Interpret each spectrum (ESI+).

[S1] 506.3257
86.096:57[C5H12N+] 104.107:525[C5H14NO+] 105.110:40 124.998:89 181.029:40 184.074:999[C5H15NO4P+] 185.075:45 258.109:36 339.284:81 365.306:40
Call: [M+H]+ of LPC 17:2, C25H48NO7P (rule-based lipid annotation). Retention 6.8 min.

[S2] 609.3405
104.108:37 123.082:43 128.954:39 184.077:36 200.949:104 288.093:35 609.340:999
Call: Unassigned. Retention 7.5 min.

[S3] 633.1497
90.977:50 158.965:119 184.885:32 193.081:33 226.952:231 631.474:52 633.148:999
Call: No annotation. Retention 9.1 min.

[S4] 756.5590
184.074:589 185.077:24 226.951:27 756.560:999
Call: Unknown. Retention 9.3 min.

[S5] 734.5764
184.073:423[C9H12O4+•] 185.078:26 226.952:33 252.270:47 264.269:209[C18H34N+] 265.262:73 272.259:103[C16H34NO2+] 282.280:591[C18H36NO+] 283.282:120 300.290:240[C18H38NO2+] 301.291:61 314.270:31 318.300:61[C18H40NO3+] 518.496:50 536.502:195[C34H66NO3+ (loss of C6H14O7)] 537.510:58 554.515:999[C34H68NO4+ (loss of C6H12O6)] 555.519:404 556.523:106 572.524:454[C34H70NO5+ (loss of C6H10O5)] 573.526:157 574.532:32
Call: C40H80NO10+ fits the precursor and fragments; [M+H]+ of C40H79NO10. Structure not assigned. Retention 9.3 min.

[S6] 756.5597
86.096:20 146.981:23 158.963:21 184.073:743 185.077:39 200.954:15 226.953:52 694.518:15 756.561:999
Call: No confident match or formula. Retention 9.3 min.

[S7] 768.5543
133.102:48[C10H13+] 146.982:109 158.964:55 164.923:48 184.073:598[C5H15NO4P+] 185.076:50 200.954:125 203.176:47 216.927:47 226.951:725 251.127:49 293.132:52[C23H17+] 330.282:77 341.306:356[C21H41O3+] 362.926:188 430.912:90 585.477:66 627.536:999[C41H71O4+ (loss of C2H8NO4P)] 628.537:407 629.545:75 765.648:87 766.533:58
Call: Ion formula C43H79NO8P+; adduct and structure open. Likely class: Glycerophospholipids. Confidence 1.00. Retention 9.7 min.

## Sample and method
Species: Mus musculus
Acquired on: maXis
Preparation in this study: Frozen tissue extracted with methanol-water (4:1); reverse phase C18 LC-MS/MS, positive electrospray, maXis II QTOF.
Method: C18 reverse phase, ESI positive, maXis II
Latitude and longitude as deposited: 32.88 N, 117.23 W
Sex: female
Medium: protein restricted
Extract: methanol-water (4:1)
Material: colon
Treatment: gavage of labeled Leu-CA
Title: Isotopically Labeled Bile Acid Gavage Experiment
